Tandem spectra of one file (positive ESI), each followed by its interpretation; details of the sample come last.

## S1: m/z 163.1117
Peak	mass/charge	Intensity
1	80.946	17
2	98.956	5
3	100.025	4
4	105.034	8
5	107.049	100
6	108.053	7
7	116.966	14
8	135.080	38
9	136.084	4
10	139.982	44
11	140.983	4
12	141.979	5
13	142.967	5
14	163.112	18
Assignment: The ion is C11H15O+. (p = 0.99). tR 8.5 min.
Assigned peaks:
- m/z 105.034 C7H5O+ (C4H10 lost)
- m/z 107.049 C7H7O+ (C4H8 lost)
- m/z 135.080 C9H11O+ (C2H4 lost)
- m/z 163.112 C11H15O+ precursor

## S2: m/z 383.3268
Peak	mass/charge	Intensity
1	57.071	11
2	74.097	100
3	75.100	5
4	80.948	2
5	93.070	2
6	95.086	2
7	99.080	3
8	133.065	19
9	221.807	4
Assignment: Level 4: C22H42N2O3 | [M+H]+. tR 8.2 min.
Assigned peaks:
- m/z 57.071 C4H9+
- m/z 74.097 C4H12N+
- m/z 133.065 C9H9O+

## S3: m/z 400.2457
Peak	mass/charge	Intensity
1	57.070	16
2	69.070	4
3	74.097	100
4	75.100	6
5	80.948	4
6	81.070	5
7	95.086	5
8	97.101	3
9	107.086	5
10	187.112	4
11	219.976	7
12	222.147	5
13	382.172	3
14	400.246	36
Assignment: The ion is C22H35NNaO4+. Another ion of the same compound would help confirm this. (p = 0.98). tR 9.0 min.
Assigned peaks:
- m/z 57.070 C4H9+
- m/z 74.097 C4H12N+
- m/z 81.070 C6H9+
- m/z 95.086 C7H11+
- m/z 107.086 C8H11+
- m/z 187.112 C13H15O+
- m/z 222.147 C11H21NNaO2+
- m/z 400.246 C22H35NNaO4+ precursor

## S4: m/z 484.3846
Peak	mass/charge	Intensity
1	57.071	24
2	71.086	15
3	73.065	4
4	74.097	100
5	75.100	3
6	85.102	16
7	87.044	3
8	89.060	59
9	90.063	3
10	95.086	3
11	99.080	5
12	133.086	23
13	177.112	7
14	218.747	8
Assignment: The ion is C24H54NO8+. Likely class: Organooxygen compounds. (p = 0.92). tR 8.9 min.
Assigned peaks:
- m/z 57.071 C4H9+
- m/z 71.086 C5H11+
- m/z 73.065 C4H9O+
- m/z 85.102 C6H13+
- m/z 89.060 C4H9O2+
- m/z 99.080 C6H11O+
- m/z 133.086 C6H13O3+

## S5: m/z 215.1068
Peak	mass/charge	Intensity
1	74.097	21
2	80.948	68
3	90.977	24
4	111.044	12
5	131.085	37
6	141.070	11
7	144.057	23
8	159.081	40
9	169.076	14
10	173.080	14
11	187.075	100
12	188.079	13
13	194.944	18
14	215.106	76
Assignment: The ion is C14H15O2+. (p = 0.91). tR 8.2 min.
Assigned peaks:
- m/z 111.044 C6H7O2+
- m/z 131.085 C10H11+ (C4H4O2 lost)
- m/z 141.070 C11H9+ (C3H6O2 lost)
- m/z 144.057 C10H8O+•
- m/z 159.081 C11H11O+ (C3H4O lost)
- m/z 187.075 C12H11O2+ (C2H4 lost)
- m/z 215.106 C14H15O2+ precursor

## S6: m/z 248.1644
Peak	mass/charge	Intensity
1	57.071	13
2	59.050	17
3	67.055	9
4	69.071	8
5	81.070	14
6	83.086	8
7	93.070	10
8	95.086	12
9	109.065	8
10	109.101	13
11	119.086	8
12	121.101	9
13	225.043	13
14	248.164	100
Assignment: The ion is C15H22NO2+. (p = 0.97). tR 9.0 min.
Assigned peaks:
- m/z 57.071 C4H9+
- m/z 59.050 C3H7O+
- m/z 67.055 C5H7+
- m/z 69.071 C5H9+
- m/z 81.070 C6H9+
- m/z 83.086 C6H11+
- m/z 93.070 C7H9+
- m/z 95.086 C7H11+
- m/z 109.065 C7H9O+
- m/z 109.101 C8H13+
- m/z 119.086 C9H11+
- m/z 121.101 C9H13+
- m/z 248.164 C15H22NO2+ precursor

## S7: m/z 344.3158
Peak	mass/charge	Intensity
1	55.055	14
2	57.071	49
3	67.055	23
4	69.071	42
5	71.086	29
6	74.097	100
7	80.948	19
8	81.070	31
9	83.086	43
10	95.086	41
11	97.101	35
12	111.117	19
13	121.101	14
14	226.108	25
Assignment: The ion is C20H42NO3+. (p = 0.99). tR 8.7 min.
Assigned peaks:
- m/z 55.055 C4H7+
- m/z 57.071 C4H9+
- m/z 67.055 C5H7+
- m/z 69.071 C5H9+
- m/z 71.086 C5H11+
- m/z 81.070 C6H9+
- m/z 83.086 C6H11+
- m/z 95.086 C7H11+
- m/z 97.101 C7H13+
- m/z 111.117 C8H15+
- m/z 121.101 C9H13+

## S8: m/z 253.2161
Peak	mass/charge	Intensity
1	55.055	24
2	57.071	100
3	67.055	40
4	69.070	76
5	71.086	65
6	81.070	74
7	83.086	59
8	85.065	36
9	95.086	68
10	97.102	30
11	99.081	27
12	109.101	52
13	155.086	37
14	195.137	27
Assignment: The ion is C16H29O2+. Likely class: Fatty Acyls. (p = 1.00). tR 9.2 min.
Assigned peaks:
- m/z 55.055 C4H7+
- m/z 57.071 C4H9+
- m/z 67.055 C5H7+
- m/z 69.070 C5H9+
- m/z 71.086 C5H11+
- m/z 81.070 C6H9+
- m/z 83.086 C6H11+
- m/z 85.065 C5H9O+
- m/z 95.086 C7H11+
- m/z 97.102 C7H13+
- m/z 99.081 C6H11O+
- m/z 109.101 C8H13+

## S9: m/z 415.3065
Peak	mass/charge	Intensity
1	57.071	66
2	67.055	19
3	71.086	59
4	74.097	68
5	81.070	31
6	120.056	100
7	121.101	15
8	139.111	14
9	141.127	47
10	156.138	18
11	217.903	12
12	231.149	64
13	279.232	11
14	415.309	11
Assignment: Formula C24H38N4O2 ([M+H]+), rings plus double bonds: 8. No structure assigned. tR 9.1 min.
Assigned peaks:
- m/z 57.071 C4H9+
- m/z 67.055 C5H7+
- m/z 71.086 C5H11+
- m/z 74.097 C4H12N+
- m/z 81.070 C6H9+
- m/z 120.056 C6H6N3+
- m/z 121.101 C9H13+
- m/z 139.111 C9H15O+
- m/z 141.127 C9H17O+
- m/z 156.138 C9H18NO+
- m/z 231.149 C14H19N2O+
- m/z 279.232 C18H31O2+
- m/z 415.309 C24H39N4O2+ precursor

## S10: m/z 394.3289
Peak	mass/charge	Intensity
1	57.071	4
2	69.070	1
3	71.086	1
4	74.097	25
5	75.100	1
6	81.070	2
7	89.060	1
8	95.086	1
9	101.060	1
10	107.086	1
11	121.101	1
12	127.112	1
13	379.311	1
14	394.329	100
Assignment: The ion is C22H45NNaO3+. Another ion of the same compound would help confirm this. (p = 0.98). tR 9.2 min.
Assigned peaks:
- m/z 57.071 C4H9+
- m/z 69.070 C5H9+
- m/z 74.097 C4H12N+
- m/z 81.070 C6H9+
- m/z 107.086 C8H11+
- m/z 394.329 C22H45NNaO3+ precursor

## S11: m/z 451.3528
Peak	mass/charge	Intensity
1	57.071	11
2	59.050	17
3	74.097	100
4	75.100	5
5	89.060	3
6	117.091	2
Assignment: Tentative composition C26H47N2O4+. (p = 0.68). tR 9.0 min.
Assigned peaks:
- m/z 57.071 C4H9+
- m/z 59.050 C3H7O+
- m/z 74.097 C4H12N+

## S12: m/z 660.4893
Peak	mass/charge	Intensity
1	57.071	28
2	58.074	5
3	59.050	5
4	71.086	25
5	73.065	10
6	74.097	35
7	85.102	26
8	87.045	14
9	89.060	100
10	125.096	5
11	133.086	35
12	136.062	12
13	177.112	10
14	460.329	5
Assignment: The ion is C32H70NO12+. Likely class: Organooxygen compounds. (p = 1.00). tR 8.8 min.
Assigned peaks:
- m/z 57.071 C4H9+
- m/z 59.050 C3H7O+
- m/z 71.086 C5H11+
- m/z 73.065 C4H9O+
- m/z 85.102 C6H13+
- m/z 87.045 C4H7O2+
- m/z 89.060 C4H9O2+
- m/z 133.086 C6H13O3+
- m/z 177.112 C8H17O4+

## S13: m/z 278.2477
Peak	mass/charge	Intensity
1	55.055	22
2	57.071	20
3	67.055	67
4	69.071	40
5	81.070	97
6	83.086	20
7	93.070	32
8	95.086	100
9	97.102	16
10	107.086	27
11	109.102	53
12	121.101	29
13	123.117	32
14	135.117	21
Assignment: The ion is C18H32NO+. (p = 0.98). tR 8.9 min.
Assigned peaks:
- m/z 55.055 C4H7+
- m/z 57.071 C4H9+
- m/z 67.055 C5H7+
- m/z 69.071 C5H9+
- m/z 81.070 C6H9+
- m/z 83.086 C6H11+
- m/z 93.070 C7H9+
- m/z 95.086 C7H11+
- m/z 97.102 C7H13+
- m/z 107.086 C8H11+
- m/z 109.102 C8H13+
- m/z 121.101 C9H13+
- m/z 123.117 C9H15+
- m/z 135.117 C10H15+

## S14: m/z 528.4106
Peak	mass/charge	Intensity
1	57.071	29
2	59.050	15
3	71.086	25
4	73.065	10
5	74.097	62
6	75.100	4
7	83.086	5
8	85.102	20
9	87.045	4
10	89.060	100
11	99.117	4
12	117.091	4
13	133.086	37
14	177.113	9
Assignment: The ion is C26H58NO9+. Likely class: Organooxygen compounds. (p = 0.96). tR 8.9 min.
Assigned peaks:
- m/z 57.071 C4H9+
- m/z 59.050 C3H7O+
- m/z 71.086 C5H11+
- m/z 73.065 C4H9O+
- m/z 83.086 C6H11+
- m/z 85.102 C6H13+
- m/z 89.060 C4H9O2+
- m/z 99.117 C7H15+
- m/z 133.086 C6H13O3+
- m/z 177.113 C8H17O4+

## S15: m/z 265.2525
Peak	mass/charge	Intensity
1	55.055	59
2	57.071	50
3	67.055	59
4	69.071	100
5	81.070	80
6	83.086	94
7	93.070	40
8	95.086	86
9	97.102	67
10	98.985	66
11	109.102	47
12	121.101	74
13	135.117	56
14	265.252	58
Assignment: C18H33O+; most likely C18H34O2 as [M+H-H2O]+. No structure assigned. (p = 0.91). tR 9.2 min.
Assigned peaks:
- m/z 55.055 C4H7+
- m/z 57.071 C4H9+
- m/z 67.055 C5H7+
- m/z 69.071 C5H9+
- m/z 81.070 C6H9+
- m/z 83.086 C6H11+
- m/z 93.070 C7H9+
- m/z 95.086 C7H11+
- m/z 97.102 C7H13+
- m/z 109.102 C8H13+
- m/z 121.101 C9H13+
- m/z 135.117 C10H15+
- m/z 265.252 C18H33O+ precursor

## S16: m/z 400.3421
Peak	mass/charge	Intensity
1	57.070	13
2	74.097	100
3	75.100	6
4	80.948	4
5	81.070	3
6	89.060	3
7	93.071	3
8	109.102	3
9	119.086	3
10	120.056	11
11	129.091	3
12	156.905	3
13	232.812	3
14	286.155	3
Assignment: The ion is C23H46NO4+. (p = 0.98). tR 8.3 min.
Assigned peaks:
- m/z 57.070 C4H9+
- m/z 74.097 C4H12N+

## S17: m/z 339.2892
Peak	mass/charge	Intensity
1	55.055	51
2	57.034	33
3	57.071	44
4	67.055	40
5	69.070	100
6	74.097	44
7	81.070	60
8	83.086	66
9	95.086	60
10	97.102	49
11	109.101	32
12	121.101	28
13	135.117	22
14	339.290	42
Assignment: C21H39O3+; most likely C21H40O4 as [M+H-H2O]+. No structure assigned. Likely class: Glycerolipids. (p = 0.97). tR 9.2 min.
Assigned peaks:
- m/z 55.055 C4H7+
- m/z 57.034 C3H5O+
- m/z 57.071 C4H9+
- m/z 67.055 C5H7+
- m/z 69.070 C5H9+
- m/z 81.070 C6H9+
- m/z 83.086 C6H11+
- m/z 95.086 C7H11+
- m/z 97.102 C7H13+
- m/z 109.101 C8H13+
- m/z 121.101 C9H13+
- m/z 135.117 C10H15+
- m/z 339.290 C21H39O3+ precursor

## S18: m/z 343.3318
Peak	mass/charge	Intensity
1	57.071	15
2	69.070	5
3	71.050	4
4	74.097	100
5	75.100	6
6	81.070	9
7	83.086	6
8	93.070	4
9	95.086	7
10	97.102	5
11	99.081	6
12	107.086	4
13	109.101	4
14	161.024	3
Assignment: The ion is C20H43N2O2+. (p = 0.97). tR 8.7 min.
Assigned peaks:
- m/z 57.071 C4H9+
- m/z 69.070 C5H9+
- m/z 74.097 C4H12N+
- m/z 81.070 C6H9+
- m/z 83.086 C6H11+
- m/z 95.086 C7H11+
- m/z 97.102 C7H13+
- m/z 99.081 C6H11O+
- m/z 107.086 C8H11+
- m/z 109.101 C8H13+

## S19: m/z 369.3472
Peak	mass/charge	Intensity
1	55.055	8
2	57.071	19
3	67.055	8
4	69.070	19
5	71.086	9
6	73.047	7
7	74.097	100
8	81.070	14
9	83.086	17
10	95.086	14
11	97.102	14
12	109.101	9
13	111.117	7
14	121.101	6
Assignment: Tentative composition C22H45N2O2+. Another ion of the same compound would help confirm this. (p = 0.75). tR 9.2 min.
Assigned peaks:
- m/z 55.055 C4H7+
- m/z 57.071 C4H9+
- m/z 67.055 C5H7+
- m/z 69.070 C5H9+
- m/z 71.086 C5H11+
- m/z 74.097 C4H12N+
- m/z 81.070 C6H9+
- m/z 83.086 C6H11+
- m/z 95.086 C7H11+
- m/z 97.102 C7H13+
- m/z 109.101 C8H13+
- m/z 111.117 C8H15+
- m/z 121.101 C9H13+

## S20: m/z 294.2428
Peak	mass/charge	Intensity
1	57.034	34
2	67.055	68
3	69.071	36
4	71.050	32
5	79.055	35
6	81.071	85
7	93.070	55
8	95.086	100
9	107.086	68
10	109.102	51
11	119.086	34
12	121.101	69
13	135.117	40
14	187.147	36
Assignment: The ion is C18H32NO2+. (p = 0.99). tR 8.2 min.
Assigned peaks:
- m/z 57.034 C3H5O+
- m/z 67.055 C5H7+
- m/z 69.071 C5H9+
- m/z 71.050 C4H7O+
- m/z 79.055 C6H7+
- m/z 81.071 C6H9+
- m/z 93.070 C7H9+
- m/z 95.086 C7H11+
- m/z 107.086 C8H11+
- m/z 109.102 C8H13+
- m/z 119.086 C9H11+
- m/z 121.101 C9H13+
- m/z 135.117 C10H15+

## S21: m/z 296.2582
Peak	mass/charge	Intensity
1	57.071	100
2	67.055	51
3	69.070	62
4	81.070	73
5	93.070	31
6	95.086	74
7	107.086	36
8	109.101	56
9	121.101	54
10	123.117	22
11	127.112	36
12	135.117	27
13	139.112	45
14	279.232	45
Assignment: The ion is C18H34NO2+. (p = 0.99). tR 9.0 min.
Assigned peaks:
- m/z 57.071 C4H9+
- m/z 67.055 C5H7+
- m/z 69.070 C5H9+
- m/z 81.070 C6H9+
- m/z 93.070 C7H9+
- m/z 95.086 C7H11+
- m/z 107.086 C8H11+
- m/z 109.101 C8H13+
- m/z 121.101 C9H13+
- m/z 123.117 C9H15+
- m/z 127.112 C8H15O+
- m/z 135.117 C10H15+
- m/z 139.112 C9H15O+

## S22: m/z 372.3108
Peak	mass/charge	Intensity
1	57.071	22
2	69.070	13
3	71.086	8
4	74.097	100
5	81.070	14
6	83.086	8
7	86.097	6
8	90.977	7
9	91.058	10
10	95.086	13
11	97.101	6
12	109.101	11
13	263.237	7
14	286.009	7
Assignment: The ion is C21H42NO4+. (p = 1.00). tR 8.9 min.
Assigned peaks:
- m/z 57.071 C4H9+
- m/z 69.070 C5H9+
- m/z 71.086 C5H11+
- m/z 81.070 C6H9+
- m/z 83.086 C6H11+
- m/z 95.086 C7H11+
- m/z 97.101 C7H13+
- m/z 109.101 C8H13+
- m/z 263.237 C18H31O+

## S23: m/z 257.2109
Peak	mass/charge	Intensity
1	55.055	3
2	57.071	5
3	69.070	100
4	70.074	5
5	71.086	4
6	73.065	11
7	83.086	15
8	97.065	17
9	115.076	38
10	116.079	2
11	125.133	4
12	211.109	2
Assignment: The ion is C15H29O3+. (p = 0.98). tR 9.0 min.
Assigned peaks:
- m/z 57.071 C4H9+
- m/z 69.070 C5H9+
- m/z 71.086 C5H11+
- m/z 73.065 C4H9O+
- m/z 83.086 C6H11+
- m/z 97.065 C6H9O+
- m/z 115.076 C6H11O2+

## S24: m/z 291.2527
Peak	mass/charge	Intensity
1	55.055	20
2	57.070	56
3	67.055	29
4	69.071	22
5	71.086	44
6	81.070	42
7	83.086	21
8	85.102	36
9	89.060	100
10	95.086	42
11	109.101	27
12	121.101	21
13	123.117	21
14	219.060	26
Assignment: Tentative composition C16H35O4+. (p = 0.57). tR 9.0 min.
Assigned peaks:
- m/z 55.055 C4H7+
- m/z 57.070 C4H9+
- m/z 67.055 C5H7+
- m/z 69.071 C5H9+
- m/z 71.086 C5H11+
- m/z 81.070 C6H9+
- m/z 83.086 C6H11+
- m/z 85.102 C6H13+
- m/z 95.086 C7H11+
- m/z 109.101 C8H13+
- m/z 121.101 C9H13+
- m/z 123.117 C9H15+

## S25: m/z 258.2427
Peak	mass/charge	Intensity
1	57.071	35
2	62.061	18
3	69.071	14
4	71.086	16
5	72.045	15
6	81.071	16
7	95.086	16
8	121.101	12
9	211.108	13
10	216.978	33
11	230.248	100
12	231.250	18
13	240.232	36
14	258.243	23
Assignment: The ion is C15H32NO2+. (p = 0.98). tR 9.1 min.
Assigned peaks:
- m/z 57.071 C4H9+
- m/z 62.061 C2H8NO+
- m/z 69.071 C5H9+
- m/z 71.086 C5H11+
- m/z 72.045 C3H6NO+
- m/z 81.071 C6H9+
- m/z 95.086 C7H11+
- m/z 121.101 C9H13+
- m/z 230.248 C14H32NO+ (CO lost)
- m/z 240.232 C15H30NO+ (H2O lost)
- m/z 258.243 C15H32NO2+ precursor

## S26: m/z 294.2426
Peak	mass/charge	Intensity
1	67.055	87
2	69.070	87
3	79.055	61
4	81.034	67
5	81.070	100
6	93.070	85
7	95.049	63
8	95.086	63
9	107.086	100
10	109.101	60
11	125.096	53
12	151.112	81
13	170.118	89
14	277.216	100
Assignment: The ion is C18H32NO2+. (p = 0.93). tR 8.8 min.
Assigned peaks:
- m/z 67.055 C5H7+
- m/z 69.070 C5H9+
- m/z 79.055 C6H7+
- m/z 81.034 C5H5O+
- m/z 81.070 C6H9+
- m/z 93.070 C7H9+
- m/z 95.049 C6H7O+
- m/z 95.086 C7H11+
- m/z 107.086 C8H11+
- m/z 109.101 C8H13+
- m/z 125.096 C8H13O+
- m/z 151.112 C10H15O+
- m/z 170.118 C9H16NO2+

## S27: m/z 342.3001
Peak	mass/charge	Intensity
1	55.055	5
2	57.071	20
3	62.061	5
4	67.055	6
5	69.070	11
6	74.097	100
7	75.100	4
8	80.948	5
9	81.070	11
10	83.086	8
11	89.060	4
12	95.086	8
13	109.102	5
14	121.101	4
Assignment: The ion is C20H40NO3+. (p = 1.00). tR 8.8 min.
Assigned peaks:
- m/z 55.055 C4H7+
- m/z 57.071 C4H9+
- m/z 62.061 C2H8NO+
- m/z 67.055 C5H7+
- m/z 69.070 C5H9+
- m/z 74.097 C4H12N+
- m/z 81.070 C6H9+
- m/z 83.086 C6H11+
- m/z 95.086 C7H11+
- m/z 109.102 C8H13+
- m/z 121.101 C9H13+

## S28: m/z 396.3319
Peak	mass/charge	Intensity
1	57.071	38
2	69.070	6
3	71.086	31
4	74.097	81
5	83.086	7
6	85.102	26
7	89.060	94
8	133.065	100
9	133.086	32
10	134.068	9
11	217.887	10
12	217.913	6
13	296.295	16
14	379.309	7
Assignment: The ion is C20H46NO6+. Likely class: Organooxygen compounds. (p = 0.95). tR 9.0 min.
Assigned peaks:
- m/z 57.071 C4H9+
- m/z 69.070 C5H9+
- m/z 71.086 C5H11+
- m/z 83.086 C6H11+
- m/z 85.102 C6H13+
- m/z 89.060 C4H9O2+
- m/z 133.065 C9H9O+
- m/z 133.086 C6H13O3+
- m/z 296.295 C19H38NO+

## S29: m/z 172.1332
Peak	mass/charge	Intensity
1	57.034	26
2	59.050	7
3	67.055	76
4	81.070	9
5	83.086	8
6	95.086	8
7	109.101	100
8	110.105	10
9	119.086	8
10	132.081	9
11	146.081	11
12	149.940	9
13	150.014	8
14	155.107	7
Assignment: The ion is C9H18NO2+. (p = 1.00). tR 8.9 min.
Assigned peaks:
- m/z 57.034 C3H5O+
- m/z 59.050 C3H7O+
- m/z 67.055 C5H7+
- m/z 81.070 C6H9+ (C3H9NO2 lost)
- m/z 83.086 C6H11+ (C3H7NO2 lost)
- m/z 95.086 C7H11+ (C2H7NO2 lost)
- m/z 109.101 C8H13+ (CH5NO2 lost)
- m/z 119.086 C9H11+ (2 H2O + NH3 lost)
- m/z 155.107 C9H15O2+ (NH3 lost)

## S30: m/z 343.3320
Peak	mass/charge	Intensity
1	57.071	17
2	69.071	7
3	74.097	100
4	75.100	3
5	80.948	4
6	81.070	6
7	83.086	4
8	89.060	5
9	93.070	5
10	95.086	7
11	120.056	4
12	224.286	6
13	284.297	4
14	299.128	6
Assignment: The ion is C20H43N2O2+. (p = 0.97). tR 8.2 min.
Assigned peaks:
- m/z 57.071 C4H9+
- m/z 69.071 C5H9+
- m/z 74.097 C4H12N+
- m/z 81.070 C6H9+
- m/z 93.070 C7H9+
- m/z 95.086 C7H11+

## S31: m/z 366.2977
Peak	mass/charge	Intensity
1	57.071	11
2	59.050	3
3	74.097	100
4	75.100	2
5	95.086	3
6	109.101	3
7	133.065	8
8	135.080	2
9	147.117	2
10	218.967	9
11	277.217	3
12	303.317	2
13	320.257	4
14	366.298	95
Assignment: The ion is C20H41NNaO3+. Another ion of the same compound would help confirm this. (p = 0.91). tR 8.4 min.
Assigned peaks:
- m/z 57.071 C4H9+
- m/z 74.097 C4H12N+
- m/z 320.257 C18H35NNaO2+ (C2H6O lost)
- m/z 366.298 C20H41NNaO3+ precursor

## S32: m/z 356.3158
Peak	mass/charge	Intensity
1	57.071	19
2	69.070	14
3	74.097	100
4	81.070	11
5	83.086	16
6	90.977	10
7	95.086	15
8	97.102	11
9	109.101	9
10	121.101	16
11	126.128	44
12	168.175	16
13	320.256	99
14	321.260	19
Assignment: The ion is C21H42NO3+. (p = 0.99). tR 9.1 min.
Assigned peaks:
- m/z 57.071 C4H9+
- m/z 69.070 C5H9+
- m/z 74.097 C4H12N+
- m/z 81.070 C6H9+
- m/z 83.086 C6H11+
- m/z 95.086 C7H11+
- m/z 97.102 C7H13+
- m/z 109.101 C8H13+
- m/z 121.101 C9H13+
- m/z 126.128 C8H16N+
- m/z 168.175 C11H22N+

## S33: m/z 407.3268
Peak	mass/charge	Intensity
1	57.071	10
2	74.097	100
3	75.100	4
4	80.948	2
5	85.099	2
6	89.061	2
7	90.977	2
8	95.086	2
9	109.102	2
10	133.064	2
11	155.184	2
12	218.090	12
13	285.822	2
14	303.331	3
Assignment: The ion is C24H43N2O3+. Another ion of the same compound would help confirm this. (p = 0.92). tR 8.7 min.
Assigned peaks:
- m/z 57.071 C4H9+
- m/z 74.097 C4H12N+

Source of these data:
Source given for the study: environmental samples
Acquired on: Q Exactive HF
Preparation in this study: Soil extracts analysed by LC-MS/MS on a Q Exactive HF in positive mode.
Method: positive mode LC-MS/MS, Q Exactive HF
Material: forest soil
Setting: forest
Title: Tuebingen Forest Soil Meta-Metabolome
